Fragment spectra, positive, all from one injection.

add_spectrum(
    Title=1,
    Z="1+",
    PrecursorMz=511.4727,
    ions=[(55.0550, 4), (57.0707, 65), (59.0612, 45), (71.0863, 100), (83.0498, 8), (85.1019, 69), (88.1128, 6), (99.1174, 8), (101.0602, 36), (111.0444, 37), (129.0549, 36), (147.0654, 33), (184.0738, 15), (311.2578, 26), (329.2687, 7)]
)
The ion is C32H63O4+. Class: Fatty Acyls. (p = 0.99). Elutes at 2.1 min.

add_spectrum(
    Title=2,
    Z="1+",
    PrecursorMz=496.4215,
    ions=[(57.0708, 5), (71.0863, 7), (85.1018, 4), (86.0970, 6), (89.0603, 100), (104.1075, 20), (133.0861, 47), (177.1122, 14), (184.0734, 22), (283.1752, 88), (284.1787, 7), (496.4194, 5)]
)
Main product ions: 283.1752 C12H27O7+, 85.1018 C6H13+, 71.0863 C5H11+, 57.0708 C4H9+. The ion is C26H58NO7+. (p = 0.92). Elutes at 2.1 min.

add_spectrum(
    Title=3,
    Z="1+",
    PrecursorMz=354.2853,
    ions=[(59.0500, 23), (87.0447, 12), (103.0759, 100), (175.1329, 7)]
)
Main product ions: 175.1329 C9H19O3+, 103.0759 C5H11O2+, 87.0447 C4H7O2+, 59.0500 C3H7O+. Likely formula C17H36O6 ([M+NH4]+, ion C17H40NO6+). Class: Organooxygen compounds. (p = 0.95). Elutes at 2.1 min.
Chance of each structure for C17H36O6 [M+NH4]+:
  CCCCOCCOCCOCOCCOCCOCCCC, p=0.42
  none of these, p=0.58

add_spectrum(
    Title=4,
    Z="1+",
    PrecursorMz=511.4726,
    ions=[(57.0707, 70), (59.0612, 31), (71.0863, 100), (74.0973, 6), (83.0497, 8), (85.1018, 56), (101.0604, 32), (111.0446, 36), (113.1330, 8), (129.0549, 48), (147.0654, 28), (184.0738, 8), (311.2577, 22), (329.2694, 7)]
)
Peaks explained: 129.0549 C6H9O3+, 111.0446 C6H7O2+, 101.0604 C5H9O2+, 85.1018 C6H13+, 71.0863 C5H11+, 57.0707 C4H9+. The ion is C32H63O4+. Class: Fatty Acyls. (p = 0.99). Elutes at 2.2 min.

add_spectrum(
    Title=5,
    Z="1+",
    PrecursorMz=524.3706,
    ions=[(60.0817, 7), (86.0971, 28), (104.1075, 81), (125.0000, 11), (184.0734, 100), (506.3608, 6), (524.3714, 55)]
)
Peaks explained: 184.0734 C5H15NO4P+, 104.1075 C5H14NO+. lysophosphatidylcholine; LPC 18:0; C26H54NO7P; [M+H]+. Elutes at 2.2 min.

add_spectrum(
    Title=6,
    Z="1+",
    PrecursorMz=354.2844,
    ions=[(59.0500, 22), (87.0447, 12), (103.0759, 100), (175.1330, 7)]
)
Likely formula C17H36O6 ([M+NH4]+, ion C17H40NO6+). Class: Organooxygen compounds. (p = 0.95). Elutes at 2.2 min.
Chance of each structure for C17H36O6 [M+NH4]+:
  CCCCOCCOCCOCOCCOCCOCCCC, p=0.42
  none of these, p=0.58

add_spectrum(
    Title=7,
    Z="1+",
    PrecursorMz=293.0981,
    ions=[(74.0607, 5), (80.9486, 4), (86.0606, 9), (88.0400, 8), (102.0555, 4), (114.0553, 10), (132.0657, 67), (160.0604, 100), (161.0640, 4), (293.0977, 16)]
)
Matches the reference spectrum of EDTA. Formula C10H16N2O8, ion [M+H]+, structure O=C(O)CN(CCN(CC(=O)O)CC(=O)O)CC(=O)O. Belongs to Organic acids and derivatives > Carboxylic acids and derivatives. Elutes at 2.3 min.

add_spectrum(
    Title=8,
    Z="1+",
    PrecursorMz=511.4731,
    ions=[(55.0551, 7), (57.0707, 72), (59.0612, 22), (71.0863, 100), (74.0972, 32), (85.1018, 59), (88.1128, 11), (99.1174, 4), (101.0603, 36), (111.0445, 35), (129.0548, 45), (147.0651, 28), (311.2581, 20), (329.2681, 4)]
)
The ion is C32H63O4+. Class: Fatty Acyls. (p = 0.99). Elutes at 2.4 min.

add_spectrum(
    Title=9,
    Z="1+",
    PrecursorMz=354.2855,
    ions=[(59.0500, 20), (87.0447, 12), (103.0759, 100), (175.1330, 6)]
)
Main product ions: 175.1330 C9H19O3+, 103.0759 C5H11O2+, 87.0447 C4H7O2+, 59.0500 C3H7O+. Likely formula C17H36O6 ([M+NH4]+, ion C17H40NO6+). Class: Organooxygen compounds. (p = 0.95). Elutes at 2.4 min.
Chance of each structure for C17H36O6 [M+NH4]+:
  CCCCOCCOCCOCOCCOCCOCCCC, p=0.42
  none of these, p=0.58

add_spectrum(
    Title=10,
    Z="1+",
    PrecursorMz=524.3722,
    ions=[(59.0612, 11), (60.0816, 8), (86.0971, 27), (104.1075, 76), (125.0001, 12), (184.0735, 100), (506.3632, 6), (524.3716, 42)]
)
Fragment formulas: 184.0735 C5H15NO4P+, 104.1075 C5H14NO+, 86.0971 C5H12N+. Fragments are those of a lysophosphatidylcholine. Mass fits LPC 18:0, C26H54NO7P, as [M+H]+. Elutes at 2.4 min.

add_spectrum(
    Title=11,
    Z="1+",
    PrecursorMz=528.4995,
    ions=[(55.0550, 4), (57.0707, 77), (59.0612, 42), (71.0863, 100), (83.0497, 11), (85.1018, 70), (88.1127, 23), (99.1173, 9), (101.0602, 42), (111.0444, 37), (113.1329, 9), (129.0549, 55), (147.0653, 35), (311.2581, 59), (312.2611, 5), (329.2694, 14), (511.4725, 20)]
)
Fragment formulas: 85.1018 C6H13+, 71.0863 C5H11+, 57.0707 C4H9+. The ion is C32H66NO4+. Class: Fatty Acyls. (p = 0.95). Elutes at 2.4 min.

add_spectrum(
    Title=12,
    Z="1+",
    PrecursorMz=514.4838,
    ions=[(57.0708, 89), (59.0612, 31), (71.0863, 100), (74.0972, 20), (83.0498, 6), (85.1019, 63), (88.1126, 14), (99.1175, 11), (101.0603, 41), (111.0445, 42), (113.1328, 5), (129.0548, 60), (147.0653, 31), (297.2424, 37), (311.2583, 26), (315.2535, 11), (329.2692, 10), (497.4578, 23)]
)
The ion is C31H64NO4+. Class: Fatty Acyls. (p = 1.00). Elutes at 2.4 min.

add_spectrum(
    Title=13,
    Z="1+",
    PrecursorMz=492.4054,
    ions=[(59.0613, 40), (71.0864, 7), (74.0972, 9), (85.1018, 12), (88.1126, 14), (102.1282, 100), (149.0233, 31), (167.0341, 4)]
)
Fragments: 149.0233 C8H5O3+, 85.1018 C6H13+. The ion is C30H54NO4+. Class: Benzene and substituted derivatives. (p = 0.97). Elutes at 2.4 min.

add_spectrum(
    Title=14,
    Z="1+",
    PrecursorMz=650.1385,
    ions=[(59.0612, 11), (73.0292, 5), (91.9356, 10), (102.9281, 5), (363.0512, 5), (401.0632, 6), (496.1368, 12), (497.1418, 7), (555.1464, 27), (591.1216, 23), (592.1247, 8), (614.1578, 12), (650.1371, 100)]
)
The ion is best explained as C33H22ClFN7O5+. Elutes at 2.5 min.

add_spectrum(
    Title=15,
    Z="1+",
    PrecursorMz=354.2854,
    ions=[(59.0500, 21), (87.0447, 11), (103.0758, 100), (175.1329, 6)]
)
Peaks explained: 175.1329 C9H19O3+, 103.0758 C5H11O2+, 87.0447 C4H7O2+, 59.0500 C3H7O+. Likely formula C17H36O6 ([M+NH4]+, ion C17H40NO6+). Class: Organooxygen compounds. (p = 0.95). Elutes at 2.5 min.
Chance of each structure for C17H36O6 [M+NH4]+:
  CCCCOCCOCCOCOCCOCCOCCCC, p=0.42
  none of these, p=0.58

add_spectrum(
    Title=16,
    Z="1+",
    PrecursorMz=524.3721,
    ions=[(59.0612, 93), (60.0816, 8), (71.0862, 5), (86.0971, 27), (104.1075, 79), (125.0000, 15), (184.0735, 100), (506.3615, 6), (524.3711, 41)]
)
Fragments: 184.0735 C5H15NO4P+, 125.0000 C2H6O4P+, 104.1075 C5H14NO+, 86.0971 C5H12N+. lysophosphatidylcholine; LPC 18:0; C26H54NO7P; [M+H]+. Elutes at 2.6 min.

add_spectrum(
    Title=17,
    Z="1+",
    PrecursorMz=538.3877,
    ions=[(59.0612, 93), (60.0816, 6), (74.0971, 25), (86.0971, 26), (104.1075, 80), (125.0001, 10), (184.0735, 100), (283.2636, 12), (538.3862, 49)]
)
Level 3: LPC 19:0 | C27H56NO7P | [M+H]+. Elutes at 2.6 min.

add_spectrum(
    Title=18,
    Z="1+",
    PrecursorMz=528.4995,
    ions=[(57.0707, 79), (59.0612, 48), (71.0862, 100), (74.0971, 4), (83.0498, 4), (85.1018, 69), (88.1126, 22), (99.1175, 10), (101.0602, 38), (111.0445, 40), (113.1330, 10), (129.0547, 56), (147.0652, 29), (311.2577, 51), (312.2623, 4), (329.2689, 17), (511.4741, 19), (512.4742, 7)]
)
Peaks explained: 85.1018 C6H13+, 71.0862 C5H11+, 57.0707 C4H9+. The ion is C32H66NO4+. Class: Fatty Acyls. (p = 0.95). Elutes at 2.6 min.

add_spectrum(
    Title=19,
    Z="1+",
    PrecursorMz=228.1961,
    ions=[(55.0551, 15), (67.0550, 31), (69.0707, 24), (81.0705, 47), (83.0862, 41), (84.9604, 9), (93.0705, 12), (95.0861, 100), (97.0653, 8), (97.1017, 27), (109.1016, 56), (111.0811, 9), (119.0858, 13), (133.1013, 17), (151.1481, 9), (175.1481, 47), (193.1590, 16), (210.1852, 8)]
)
The ion is C13H26NO2+. Class: Fatty Acyls. (p = 1.00). Elutes at 2.6 min.

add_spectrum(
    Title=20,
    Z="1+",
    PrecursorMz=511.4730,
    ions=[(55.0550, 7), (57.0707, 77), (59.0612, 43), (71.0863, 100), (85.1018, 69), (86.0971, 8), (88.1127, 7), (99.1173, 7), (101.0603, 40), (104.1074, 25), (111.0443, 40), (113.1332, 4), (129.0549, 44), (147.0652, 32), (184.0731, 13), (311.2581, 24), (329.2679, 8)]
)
Assigned ions: 85.1018 C6H13+, 71.0863 C5H11+, 57.0707 C4H9+. The ion is C32H63O4+. Class: Fatty Acyls. (p = 0.99). Elutes at 2.7 min.

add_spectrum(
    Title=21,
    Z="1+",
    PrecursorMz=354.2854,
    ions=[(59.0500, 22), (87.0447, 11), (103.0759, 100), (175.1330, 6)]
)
Likely formula C17H36O6 ([M+NH4]+, ion C17H40NO6+). Class: Organooxygen compounds. (p = 0.95). Elutes at 2.7 min.
Chance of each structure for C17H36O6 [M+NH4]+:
  CCCCOCCOCCOCOCCOCCOCCCC, p=0.42
  none of these, p=0.58

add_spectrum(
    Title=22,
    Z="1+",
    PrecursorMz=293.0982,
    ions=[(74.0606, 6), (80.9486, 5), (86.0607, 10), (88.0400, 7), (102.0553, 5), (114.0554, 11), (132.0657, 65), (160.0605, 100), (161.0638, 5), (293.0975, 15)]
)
[M+H]+ of EDTA (C10H16N2O8); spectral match. O=C(O)CN(CCN(CC(=O)O)CC(=O)O)CC(=O)O. Class: Organic acids and derivatives > Carboxylic acids and derivatives. Elutes at 2.7 min.

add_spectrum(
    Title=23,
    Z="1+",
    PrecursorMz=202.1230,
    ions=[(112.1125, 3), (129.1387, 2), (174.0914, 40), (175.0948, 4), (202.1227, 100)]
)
Likely formula C13H15NO ([M+H]+, ion C13H16NO+). Class: Quinolines and derivatives. (p = 0.74). Elutes at 2.7 min.
Chance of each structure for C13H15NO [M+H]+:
  6-ethoxy-2,4-dimethylquinoline, CCOc1ccc2nc(C)cc(C)c2c1, p=0.42
  6-ethoxy-2,3-dimethylquinoline, CCOc1ccc2nc(C)c(C)cc2c1, p=0.03
  none of these, p=0.55

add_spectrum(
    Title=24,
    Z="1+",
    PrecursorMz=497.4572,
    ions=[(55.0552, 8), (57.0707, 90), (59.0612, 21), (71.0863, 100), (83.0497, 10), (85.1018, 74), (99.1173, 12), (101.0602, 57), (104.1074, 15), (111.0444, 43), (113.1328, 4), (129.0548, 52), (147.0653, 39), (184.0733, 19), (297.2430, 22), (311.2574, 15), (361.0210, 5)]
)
The ion is C31H61O4+. Class: Fatty Acyls. (p = 0.99). Elutes at 2.8 min.

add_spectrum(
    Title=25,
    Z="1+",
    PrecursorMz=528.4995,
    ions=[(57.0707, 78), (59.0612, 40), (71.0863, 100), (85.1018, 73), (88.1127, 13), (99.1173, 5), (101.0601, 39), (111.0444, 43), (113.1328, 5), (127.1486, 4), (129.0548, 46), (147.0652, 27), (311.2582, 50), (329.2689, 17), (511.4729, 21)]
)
The ion is C32H66NO4+. Class: Fatty Acyls. (p = 1.00). Elutes at 2.8 min.

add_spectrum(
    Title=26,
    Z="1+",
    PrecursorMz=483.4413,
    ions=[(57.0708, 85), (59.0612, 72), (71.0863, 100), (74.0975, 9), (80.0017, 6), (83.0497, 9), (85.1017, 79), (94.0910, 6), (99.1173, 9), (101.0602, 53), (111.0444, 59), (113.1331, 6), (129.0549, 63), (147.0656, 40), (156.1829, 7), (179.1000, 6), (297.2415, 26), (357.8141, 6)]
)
Likely formula C30H58O4 ([M+H]+, ion C30H59O4+). Class: Fatty Acyls. (p = 0.98). Elutes at 2.8 min.
Chance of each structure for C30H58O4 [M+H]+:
  bis(10-methylundecyl) hexanedioate, CC(C)CCCCCCCCCOC(=O)CCCCC(=O)OCCCCCCCCCC(C)C, p=0.24
  didodecyl hexanedioate, CCCCCCCCCCCCOC(=O)CCCCC(=O)OCCCCCCCCCCCC, p=0.09
  bis(2-ethyldecyl) hexanedioate, CCCCCCCCC(CC)COC(=O)CCCCC(=O)OCC(CC)CCCCCCCC, p=0.05
  bis(2-butyloctyl) hexanedioate, CCCCCCC(CCCC)COC(=O)CCCCC(=O)OCC(CCCC)CCCCCC, p=0.04
  none of these, p=0.58

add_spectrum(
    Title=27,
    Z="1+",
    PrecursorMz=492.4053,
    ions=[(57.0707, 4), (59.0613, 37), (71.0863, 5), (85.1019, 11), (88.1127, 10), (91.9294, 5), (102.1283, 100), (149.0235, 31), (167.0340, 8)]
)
The ion is C30H54NO4+. Class: Benzene and substituted derivatives. (p = 0.97). Elutes at 2.8 min.

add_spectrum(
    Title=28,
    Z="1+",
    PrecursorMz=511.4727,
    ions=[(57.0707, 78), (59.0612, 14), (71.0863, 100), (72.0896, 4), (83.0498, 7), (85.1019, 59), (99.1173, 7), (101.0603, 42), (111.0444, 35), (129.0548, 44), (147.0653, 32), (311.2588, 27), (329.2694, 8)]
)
The ion is C32H63O4+. Class: Fatty Acyls. (p = 0.99). Elutes at 2.8 min.

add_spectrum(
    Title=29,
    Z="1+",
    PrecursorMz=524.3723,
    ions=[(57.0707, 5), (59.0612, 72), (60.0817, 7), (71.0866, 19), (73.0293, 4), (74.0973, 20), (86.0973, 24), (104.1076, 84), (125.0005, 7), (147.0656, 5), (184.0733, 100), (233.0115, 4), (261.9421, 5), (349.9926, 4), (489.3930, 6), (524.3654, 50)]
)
Fragments are those of a lysophosphatidylcholine. Mass fits LPC 18:0, C26H54NO7P, as [M+H]+. Elutes at 2.8 min.

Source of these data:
Organism or sample type: Homo sapiens
Preparation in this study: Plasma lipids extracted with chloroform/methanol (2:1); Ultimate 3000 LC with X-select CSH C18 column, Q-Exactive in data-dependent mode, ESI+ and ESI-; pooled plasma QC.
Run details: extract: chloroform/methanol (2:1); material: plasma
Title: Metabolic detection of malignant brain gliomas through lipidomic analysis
Keywords: Malignant brain gliomas, Lipidomics
Accession: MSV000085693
